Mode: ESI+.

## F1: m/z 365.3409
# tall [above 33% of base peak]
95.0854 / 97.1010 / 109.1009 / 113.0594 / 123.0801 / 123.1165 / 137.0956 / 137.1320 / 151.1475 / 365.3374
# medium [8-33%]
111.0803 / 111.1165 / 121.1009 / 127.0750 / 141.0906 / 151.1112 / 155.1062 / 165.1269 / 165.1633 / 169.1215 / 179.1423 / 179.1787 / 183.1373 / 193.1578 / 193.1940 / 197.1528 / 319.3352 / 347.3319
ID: Ion formula C24H45O2+; adduct and structure open. Confidence 0.96. Elutes at 38.1 min.
Annotated peaks: 95.0854 C7H11+; 97.1010 C7H13+; 109.1009 C8H13+; 111.0803 C7H11O+; 111.1165 C8H15+; 113.0594 C6H9O2+; 121.1009 C9H13+; 123.0801 C8H11O+; 123.1165 C9H15+; 127.0750 C7H11O2+; 137.0956 C9H13O+; 137.1320 C10H17+; 141.0906 C8H13O2+; 151.1112 C10H15O+; 151.1475 C11H19+; 155.1062 C9H15O2+; 165.1269 C11H17O+; 165.1633 C12H21+; 169.1215 C10H17O2+ (loss of C14H28); 179.1423 C12H19O+ (loss of C12H26O); 179.1787 C13H23+ (loss of C11H22O2); 183.1373 C11H19O2+ (loss of C13H26); 193.1578 C13H21O+ (loss of C11H24O); 193.1940 C14H25+ (loss of C10H20O2); 197.1528 C12H21O2+ (loss of C12H24); 319.3352 C23H43+ (loss of CH2O2); 347.3319 C24H43O+ (loss of H2O); 365.3374 C24H45O2+ precursor

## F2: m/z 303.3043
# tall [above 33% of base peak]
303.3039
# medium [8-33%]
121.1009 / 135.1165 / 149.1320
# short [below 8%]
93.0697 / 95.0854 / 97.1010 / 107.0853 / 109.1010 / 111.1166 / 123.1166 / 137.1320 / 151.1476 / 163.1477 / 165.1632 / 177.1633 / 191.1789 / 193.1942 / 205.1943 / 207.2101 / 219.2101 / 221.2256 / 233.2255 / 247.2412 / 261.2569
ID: Ion formula C22H39+; adduct and structure open. Confidence 1.00. Elutes at 40.8 min.
Chance of each structure for C22H38 [M+H]+: CCC=CCC=CCC=CCC=CCCCCCCCCC (in silico): 11%; not listed: 89%
Annotated peaks: 93.0697 C7H9+; 95.0854 C7H11+; 97.1010 C7H13+; 107.0853 C8H11+ (loss of C14H28); 109.1010 C8H13+ (loss of C14H26); 111.1166 C8H15+ (loss of C14H24); 121.1009 C9H13+ (loss of C13H26); 123.1166 C9H15+ (loss of C13H24); 135.1165 C10H15+ (loss of C12H24); 137.1320 C10H17+ (loss of C12H22); 149.1320 C11H17+ (loss of C11H22); 151.1476 C11H19+ (loss of C11H20); 163.1477 C12H19+ (loss of C10H20); 165.1632 C12H21+ (loss of C10H18); 177.1633 C13H21+ (loss of C9H18); 191.1789 C14H23+ (loss of C8H16); 193.1942 C14H25+ (loss of C8H14); 205.1943 C15H25+ (loss of C7H14); 207.2101 C15H27+ (loss of C7H12); 219.2101 C16H27+ (loss of C6H12); 221.2256 C16H29+ (loss of C6H10); 233.2255 C17H29+ (loss of C5H10); 247.2412 C18H31+ (loss of C4H8); 261.2569 C19H33+ (loss of C3H6); 303.3039 C22H39+ precursor

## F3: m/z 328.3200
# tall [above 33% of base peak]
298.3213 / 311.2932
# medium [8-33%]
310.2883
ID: Ion formula C20H42NO2+; adduct and structure open. Confidence 1.00. Elutes at 38.1 min.
Annotated peaks: 311.2932 C20H39O2+ (loss of NH3)

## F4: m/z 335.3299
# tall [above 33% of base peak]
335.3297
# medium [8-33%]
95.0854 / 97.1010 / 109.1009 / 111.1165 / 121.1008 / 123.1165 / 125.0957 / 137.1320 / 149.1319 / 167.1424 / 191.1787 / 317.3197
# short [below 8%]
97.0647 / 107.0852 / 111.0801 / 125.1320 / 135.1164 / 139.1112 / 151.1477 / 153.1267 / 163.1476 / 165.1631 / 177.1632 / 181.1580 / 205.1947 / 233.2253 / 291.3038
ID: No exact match. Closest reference: Lactobacillic acid, CCCCCCC1CC1CCCCCCCCCC(=O)O ([M+H-H2O]+ 279.2682), shifted by +56.0626 (+C4H8). That gives C23H43O+. The link is tentative. Elutes at 38.7 min.
Annotated peaks: 95.0854 C7H11+; 97.0647 C6H9O+; 97.1010 C7H13+; 107.0852 C8H11+; 109.1009 C8H13+; 111.0801 C7H11O+; 111.1165 C8H15+; 121.1008 C9H13+; 123.1165 C9H15+; 125.0957 C8H13O+; 125.1320 C9H17+; 135.1164 C10H15+; 137.1320 C10H17+ (loss of C13H26O); 139.1112 C9H15O+ (loss of C14H28); 149.1319 C11H17+ (loss of C12H26O); 151.1477 C11H19+ (loss of C12H24O); 153.1267 C10H17O+ (loss of C13H26); 163.1476 C12H19+ (loss of C11H24O); 165.1631 C12H21+ (loss of C11H22O); 167.1424 C11H19O+ (loss of C12H24); 177.1632 C13H21+ (loss of C10H22O); 181.1580 C12H21O+ (loss of C11H22); 191.1787 C14H23+ (loss of C9H20O); 205.1947 C15H25+ (loss of C8H18O); 233.2253 C17H29+ (loss of C6H14O); 317.3197 C23H41+ (loss of H2O); 335.3297 C23H43O+ precursor

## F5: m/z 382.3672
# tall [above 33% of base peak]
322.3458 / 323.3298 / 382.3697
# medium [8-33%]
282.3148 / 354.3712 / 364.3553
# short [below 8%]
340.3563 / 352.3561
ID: Likely formula C24H47NO2 ([M+H]+, ion C24H48NO2+). Confidence 0.94. Elutes at 38.6 min.
Annotated peaks: 282.3148 C19H40N+ (loss of C5H8O2); 322.3458 C22H44N+ (loss of C2H4O2); 323.3298 C22H43O+ (loss of C2H5NO); 340.3563 C22H46NO+ (loss of C2H2O); 352.3561 C23H46NO+ (loss of CH2O); 354.3712 C23H48NO+ (loss of CO); 364.3553 C24H46NO+ (loss of H2O); 382.3697 C24H48NO2+ precursor

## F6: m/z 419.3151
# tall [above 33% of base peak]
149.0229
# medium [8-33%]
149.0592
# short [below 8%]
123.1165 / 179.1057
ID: Likely formula C26H42O4 ([M+H]+, ion C26H43O4+). Confidence 0.93. Elutes at 42.4 min.
Chance of each structure for C26H42O4 [M+H]+: Diisononyl phthalate, CC(C)CCCCCCOC(=O)c1ccccc1C(=O)OCCCCCCC(C)C: 30%; Octyl decyl phthalate, CCCCCCCCCCOC(=O)c1ccccc1C(=O)OCCCCCCCC: 3%; Dinonyl phthalate, CCCCCCCCCOC(=O)c1ccccc1C(=O)OCCCCCCCCC: 3%; not listed: 64%
Annotated peaks: 123.1165 C9H15+; 149.0229 C8H5O3+; 149.0592 C9H9O2+; 179.1057 C11H15O2+

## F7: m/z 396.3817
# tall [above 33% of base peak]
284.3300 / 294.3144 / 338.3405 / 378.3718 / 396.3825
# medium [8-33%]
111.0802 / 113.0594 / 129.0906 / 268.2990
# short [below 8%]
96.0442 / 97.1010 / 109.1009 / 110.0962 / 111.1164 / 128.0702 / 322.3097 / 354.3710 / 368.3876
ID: Level 4: C25H49NO2 | [M+H]+. Elutes at 45.0 min.
Annotated peaks: 96.0442 C5H6NO+; 97.1010 C7H13+; 109.1009 C8H13+; 110.0962 C7H12N+; 111.0802 C7H11O+; 111.1164 C8H15+; 113.0594 C6H9O2+; 128.0702 C6H10NO2+; 129.0906 C7H13O2+; 268.2990 C18H38N+ (loss of C7H12O2); 284.3300 C19H42N+ (loss of C6H8O2); 294.3144 C20H40N+ (loss of C5H10O2); 322.3097 C21H40NO+ (loss of C4H10O); 338.3405 C22H44NO+ (loss of C3H6O); 354.3710 C23H48NO+ (loss of C2H2O); 368.3876 C24H50NO+ (loss of CO); 378.3718 C25H48NO+ (loss of H2O); 396.3825 C25H50NO2+ precursor

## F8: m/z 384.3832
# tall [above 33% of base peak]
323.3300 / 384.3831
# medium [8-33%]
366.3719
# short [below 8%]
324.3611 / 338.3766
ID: Likely formula C24H49NO2 ([M+H]+, ion C24H50NO2+). Confidence 0.81. Elutes at 42.9 min.
Chance of each structure for C24H49NO2 [M+H]+: NAE 22:0, CCCCCCCCCCCCCCCCCCCCCC(=O)NCCO: 29%; not listed: 71%
Annotated peaks: 323.3300 C22H43O+ (loss of C2H7NO); 324.3611 C22H46N+ (loss of C2H4O2); 338.3766 C23H48N+ (loss of CH2O2); 366.3719 C24H48NO+ (loss of H2O); 384.3831 C24H50NO2+ precursor

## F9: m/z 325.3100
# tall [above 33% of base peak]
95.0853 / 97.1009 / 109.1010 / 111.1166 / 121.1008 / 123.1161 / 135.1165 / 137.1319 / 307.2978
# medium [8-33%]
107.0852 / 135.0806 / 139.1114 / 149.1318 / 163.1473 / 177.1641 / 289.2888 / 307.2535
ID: Ion formula C21H41O2+; adduct and structure open. Confidence 0.99. Elutes at 43.0 min.
Annotated peaks: 95.0853 C7H11+; 97.1009 C7H13+; 107.0852 C8H11+; 109.1010 C8H13+; 111.1166 C8H15+; 121.1008 C9H13+; 123.1161 C9H15+; 135.1165 C10H15+ (loss of C11H26O2); 137.1319 C10H17+ (loss of C11H24O2); 139.1114 C9H15O+ (loss of C12H26O); 149.1318 C11H17+ (loss of C10H24O2); 163.1473 C12H19+ (loss of C9H22O2); 177.1641 C13H21+ (loss of C8H20O2); 289.2888 C21H37+ (loss of 2 H2O); 307.2978 C21H39O+ (loss of H2O)

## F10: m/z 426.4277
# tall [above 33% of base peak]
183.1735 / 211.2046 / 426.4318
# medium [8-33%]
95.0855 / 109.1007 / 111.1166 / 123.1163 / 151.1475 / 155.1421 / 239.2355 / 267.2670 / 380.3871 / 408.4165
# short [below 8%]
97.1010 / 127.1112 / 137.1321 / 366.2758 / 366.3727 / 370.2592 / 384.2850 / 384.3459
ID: Ion formula C27H56NO2+; adduct and structure open. Confidence 0.97. Elutes at 39.2 min.
Annotated peaks: 95.0855 C7H11+; 97.1010 C7H13+; 109.1007 C8H13+; 111.1166 C8H15+; 123.1163 C9H15+; 127.1112 C8H15O+; 137.1321 C10H17+; 151.1475 C11H19+; 155.1421 C10H19O+; 183.1735 C12H23O+; 211.2046 C14H27O+; 239.2355 C16H31O+ (loss of C11H25NO); 267.2670 C18H35O+ (loss of C9H21NO); 366.3727 C24H48NO+ (loss of C3H8O); 380.3871 C25H50NO+ (loss of C2H6O); 408.4165 C27H54NO+ (loss of H2O); 426.4318 C27H56NO2+ precursor

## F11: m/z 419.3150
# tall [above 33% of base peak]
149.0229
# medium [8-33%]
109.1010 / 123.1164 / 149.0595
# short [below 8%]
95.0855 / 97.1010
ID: Likely formula C26H42O4 ([M+H]+, ion C26H43O4+). Likely class: Benzene and substituted derivatives. Confidence 0.91. Elutes at 44.5 min.
Chance of each structure for C26H42O4 [M+H]+: Diisononyl phthalate, CC(C)CCCCCCOC(=O)c1ccccc1C(=O)OCCCCCCC(C)C: 30%; Octyl decyl phthalate, CCCCCCCCCCOC(=O)c1ccccc1C(=O)OCCCCCCCC: 3%; Dinonyl phthalate, CCCCCCCCCOC(=O)c1ccccc1C(=O)OCCCCCCCCC: 3%; not listed: 64%
Annotated peaks: 95.0855 C7H11+; 97.1010 C7H13+; 109.1010 C8H13+; 123.1164 C9H15+; 149.0229 C8H5O3+; 149.0595 C9H9O2+

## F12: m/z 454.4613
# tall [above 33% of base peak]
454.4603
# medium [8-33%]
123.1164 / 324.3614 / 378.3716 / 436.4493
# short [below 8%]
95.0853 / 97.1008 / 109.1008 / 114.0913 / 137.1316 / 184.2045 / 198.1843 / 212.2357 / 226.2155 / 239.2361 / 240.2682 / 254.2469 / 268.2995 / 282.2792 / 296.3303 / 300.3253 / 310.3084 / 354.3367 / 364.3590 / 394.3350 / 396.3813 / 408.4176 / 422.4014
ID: Ion formula C29H60NO2+; adduct and structure open. Confidence 0.98. Elutes at 40.6 min.
Annotated peaks: 95.0853 C7H11+; 97.1008 C7H13+; 109.1008 C8H13+; 114.0913 C6H12NO+; 123.1164 C9H15+; 137.1316 C10H17+; 184.2045 C12H26N+; 198.1843 C12H24NO+; 212.2357 C14H30N+; 226.2155 C14H28NO+; 239.2361 C16H31O+; 240.2682 C16H34N+; 254.2469 C16H32NO+; 268.2995 C18H38N+ (loss of C11H22O2); 282.2792 C18H36NO+ (loss of C11H24O); 296.3303 C20H42N+ (loss of C9H18O2); 300.3253 C19H42NO+ (loss of C10H18O); 310.3084 C20H40NO+ (loss of C9H20O); 324.3614 C22H46N+ (loss of C7H14O2); 354.3367 C22H44NO2+ (loss of C7H16); 396.3813 C25H50NO2+ (loss of C4H10); 408.4176 C27H54NO+ (loss of C2H6O); 436.4493 C29H58NO+ (loss of H2O); 454.4603 C29H60NO2+ precursor

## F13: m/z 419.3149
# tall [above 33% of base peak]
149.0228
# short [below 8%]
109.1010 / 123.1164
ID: Likely formula C26H42O4 ([M+H]+, ion C26H43O4+). Likely class: Benzene and substituted derivatives. Confidence 0.95. Elutes at 41.3 min.
Chance of each structure for C26H42O4 [M+H]+: Diisononyl phthalate, CC(C)CCCCCCOC(=O)c1ccccc1C(=O)OCCCCCCC(C)C: 30%; Octyl decyl phthalate, CCCCCCCCCCOC(=O)c1ccccc1C(=O)OCCCCCCCC: 3%; Dinonyl phthalate, CCCCCCCCCOC(=O)c1ccccc1C(=O)OCCCCCCCCC: 3%; not listed: 64%
Annotated peaks: 109.1010 C8H13+; 123.1164 C9H15+; 149.0228 C8H5O3+

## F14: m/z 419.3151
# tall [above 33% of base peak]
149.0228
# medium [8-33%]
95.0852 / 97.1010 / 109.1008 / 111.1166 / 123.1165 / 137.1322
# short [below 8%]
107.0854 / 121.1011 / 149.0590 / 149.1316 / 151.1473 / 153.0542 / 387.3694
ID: Likely formula C26H42O4 ([M+H]+, ion C26H43O4+). Likely class: Benzene and substituted derivatives. Confidence 0.93. Elutes at 45.6 min.
Chance of each structure for C26H42O4 [M+H]+: Diisononyl phthalate, CC(C)CCCCCCOC(=O)c1ccccc1C(=O)OCCCCCCC(C)C: 24%; 2-(16-methylheptadecoxycarbonyl)benzoic acid, CC(C)CCCCCCCCCCCCCCCOC(=O)c1ccccc1C(=O)O: 7%; 2-octadecoxycarbonylbenzoic acid, CCCCCCCCCCCCCCCCCCOC(=O)c1ccccc1C(=O)O: 6%; Octyl decyl phthalate, CCCCCCCCCCOC(=O)c1ccccc1C(=O)OCCCCCCCC: 4%; bis(2,3-dimethylheptan-2-yl) benzene-1,2-dicarboxylate, CCCCC(C)C(C)(C)OC(=O)c1ccccc1C(=O)OC(C)(C)C(C)CCCC: 3%; not listed: 56%
Annotated peaks: 95.0852 C7H11+; 97.1010 C7H13+; 107.0854 C8H11+; 109.1008 C8H13+; 111.1166 C8H15+; 121.1011 C9H13+; 123.1165 C9H15+; 137.1322 C10H17+; 149.0228 C8H5O3+; 149.0590 C9H9O2+; 149.1316 C11H17+; 151.1473 C11H19+; 153.0542 C8H9O3+

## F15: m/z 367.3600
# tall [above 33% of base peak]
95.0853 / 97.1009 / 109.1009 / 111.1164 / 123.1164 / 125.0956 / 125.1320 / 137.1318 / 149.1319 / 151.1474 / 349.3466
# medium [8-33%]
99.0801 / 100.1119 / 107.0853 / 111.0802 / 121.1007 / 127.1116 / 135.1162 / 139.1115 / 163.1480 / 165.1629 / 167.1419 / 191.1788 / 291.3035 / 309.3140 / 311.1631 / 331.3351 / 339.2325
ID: Likely formula C24H46O2 ([M+H]+, ion C24H47O2+). Confidence 0.91. Elutes at 38.5 min.
Annotated peaks: 95.0853 C7H11+; 97.1009 C7H13+; 99.0801 C6H11O+; 107.0853 C8H11+; 109.1009 C8H13+; 111.0802 C7H11O+; 111.1164 C8H15+; 121.1007 C9H13+; 123.1164 C9H15+; 125.0956 C8H13O+; 125.1320 C9H17+; 127.1116 C8H15O+; 135.1162 C10H15+; 137.1318 C10H17+; 139.1115 C9H15O+; 149.1319 C11H17+; 151.1474 C11H19+; 163.1480 C12H19+; 165.1629 C12H21+; 167.1419 C11H19O+; 191.1788 C14H23+ (loss of C10H24O2); 291.3035 C21H39+ (loss of C3H8O2); 309.3140 C21H41O+ (loss of C3H6O); 331.3351 C24H43+ (loss of 2 H2O); 349.3466 C24H45O+ (loss of H2O)

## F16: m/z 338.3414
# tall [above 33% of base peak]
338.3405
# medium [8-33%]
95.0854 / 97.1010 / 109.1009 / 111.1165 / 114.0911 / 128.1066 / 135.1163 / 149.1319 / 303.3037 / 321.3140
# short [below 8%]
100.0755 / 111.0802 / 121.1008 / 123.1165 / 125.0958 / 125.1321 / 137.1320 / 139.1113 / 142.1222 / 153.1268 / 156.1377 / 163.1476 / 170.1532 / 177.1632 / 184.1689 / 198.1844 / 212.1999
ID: Likely formula C22H43NO ([M+H]+, ion C22H44NO+). Likely class: Fatty Acyls. Confidence 0.97. Elutes at 42.4 min.
Annotated peaks: 95.0854 C7H11+; 97.1010 C7H13+; 100.0755 C5H10NO+; 109.1009 C8H13+; 111.0802 C7H11O+; 111.1165 C8H15+; 114.0911 C6H12NO+; 121.1008 C9H13+; 123.1165 C9H15+; 125.0958 C8H13O+; 125.1321 C9H17+; 128.1066 C7H14NO+; 135.1163 C10H15+; 137.1320 C10H17+; 139.1113 C9H15O+ (loss of C13H29N); 142.1222 C8H16NO+ (loss of C14H28); 149.1319 C11H17+ (loss of C11H27NO); 153.1268 C10H17O+ (loss of C12H27N); 156.1377 C9H18NO+ (loss of C13H26); 163.1476 C12H19+ (loss of C10H25NO); 170.1532 C10H20NO+ (loss of C12H24); 177.1632 C13H21+ (loss of C9H23NO); 184.1689 C11H22NO+ (loss of C11H22); 198.1844 C12H24NO+ (loss of C10H20); 212.1999 C13H26NO+ (loss of C9H18); 303.3037 C22H39+ (loss of H2O + NH3); 321.3140 C22H41O+ (loss of NH3); 338.3405 C22H44NO+ precursor

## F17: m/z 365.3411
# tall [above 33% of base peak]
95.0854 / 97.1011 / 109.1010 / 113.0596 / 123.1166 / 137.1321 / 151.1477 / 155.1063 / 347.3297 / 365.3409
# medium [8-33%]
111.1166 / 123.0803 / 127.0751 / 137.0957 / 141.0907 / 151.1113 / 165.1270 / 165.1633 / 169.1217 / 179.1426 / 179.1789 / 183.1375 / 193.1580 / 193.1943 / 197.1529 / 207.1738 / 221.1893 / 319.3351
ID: Ion formula C24H45O2+; adduct and structure open. Confidence 0.96. Elutes at 40.3 min.
Annotated peaks: 95.0854 C7H11+; 97.1011 C7H13+; 109.1010 C8H13+; 111.1166 C8H15+; 113.0596 C6H9O2+; 123.0803 C8H11O+; 123.1166 C9H15+; 127.0751 C7H11O2+; 137.0957 C9H13O+; 137.1321 C10H17+; 141.0907 C8H13O2+; 151.1113 C10H15O+; 151.1477 C11H19+; 155.1063 C9H15O2+; 165.1270 C11H17O+; 165.1633 C12H21+; 169.1217 C10H17O2+ (loss of C14H28); 179.1426 C12H19O+ (loss of C12H26O); 179.1789 C13H23+ (loss of C11H22O2); 183.1375 C11H19O2+ (loss of C13H26); 193.1580 C13H21O+ (loss of C11H24O); 193.1943 C14H25+ (loss of C10H20O2); 197.1529 C12H21O2+ (loss of C12H24); 207.1738 C14H23O+ (loss of C10H22O); 221.1893 C15H25O+ (loss of C9H20O); 319.3351 C23H43+ (loss of CH2O2); 347.3297 C24H43O+ (loss of H2O); 365.3409 C24H45O2+ precursor

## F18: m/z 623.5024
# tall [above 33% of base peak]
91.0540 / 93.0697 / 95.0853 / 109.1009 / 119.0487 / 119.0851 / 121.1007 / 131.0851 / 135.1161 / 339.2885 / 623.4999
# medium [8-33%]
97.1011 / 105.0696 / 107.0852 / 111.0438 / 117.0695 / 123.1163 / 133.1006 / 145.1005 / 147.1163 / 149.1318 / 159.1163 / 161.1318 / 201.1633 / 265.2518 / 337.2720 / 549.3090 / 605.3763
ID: Likely formula C41H68O5 ([M+H-H2O]+, ion C41H67O4+). Likely class: Glycerolipids. Confidence 0.94. Elutes at 45.5 min.
Annotated peaks: 91.0540 C7H7+; 93.0697 C7H9+; 95.0853 C7H11+; 97.1011 C7H13+; 105.0696 C8H9+; 107.0852 C8H11+; 109.1009 C8H13+; 111.0438 C6H7O2+; 117.0695 C9H9+; 119.0487 C8H7O+; 119.0851 C9H11+; 121.1007 C9H13+; 123.1163 C9H15+; 131.0851 C10H11+; 133.1006 C10H13+; 135.1161 C10H15+; 145.1005 C11H13+; 147.1163 C11H15+; 149.1318 C11H17+; 159.1163 C12H15+; 161.1318 C12H17+; 201.1633 C15H21+; 265.2518 C18H33O+; 337.2720 C21H37O3+; 339.2885 C21H39O3+; 623.4999 C41H67O4+ precursor

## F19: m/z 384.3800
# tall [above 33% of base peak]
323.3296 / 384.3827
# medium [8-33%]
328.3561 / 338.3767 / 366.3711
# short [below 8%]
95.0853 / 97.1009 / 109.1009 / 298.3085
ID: Likely formula C24H49NO2 ([M+H]+, ion C24H50NO2+). Confidence 0.96. Elutes at 41.9 min.
Annotated peaks: 95.0853 C7H11+; 97.1009 C7H13+; 109.1009 C8H13+; 298.3085 C19H40NO+ (loss of C5H10O); 323.3296 C22H43O+ (loss of C2H7NO); 328.3561 C21H46NO+ (loss of C3H4O); 338.3767 C23H48N+ (loss of CH2O2); 366.3711 C24H48NO+ (loss of H2O); 384.3827 C24H50NO2+ precursor

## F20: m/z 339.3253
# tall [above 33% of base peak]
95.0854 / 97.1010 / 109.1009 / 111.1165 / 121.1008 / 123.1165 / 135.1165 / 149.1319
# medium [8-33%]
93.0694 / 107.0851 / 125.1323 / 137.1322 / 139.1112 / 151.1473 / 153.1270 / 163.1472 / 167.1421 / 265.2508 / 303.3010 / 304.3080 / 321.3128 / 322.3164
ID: Ion formula C22H43O2+; adduct and structure open. Confidence 0.98. Elutes at 45.3 min.
Annotated peaks: 93.0694 C7H9+; 95.0854 C7H11+; 97.1010 C7H13+; 107.0851 C8H11+; 109.1009 C8H13+; 111.1165 C8H15+; 121.1008 C9H13+; 123.1165 C9H15+; 125.1323 C9H17+; 135.1165 C10H15+; 137.1322 C10H17+; 139.1112 C9H15O+; 149.1319 C11H17+ (loss of C11H26O2); 151.1473 C11H19+ (loss of C11H24O2); 153.1270 C10H17O+ (loss of C12H26O); 163.1472 C12H19+ (loss of C10H24O2); 167.1421 C11H19O+ (loss of C11H24O); 265.2508 C18H33O+ (loss of C4H10O); 321.3128 C22H41O+ (loss of H2O)

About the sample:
Organism: Homo sapiens
Mass spectrometer: LTQ Orbitrap Velos
Time: 48 h
Method: lipidomics LC-MS/MS, HSST3 column, positive mode
Treatment: mock infection (control)
Material: primary lung fibroblasts
Dataset: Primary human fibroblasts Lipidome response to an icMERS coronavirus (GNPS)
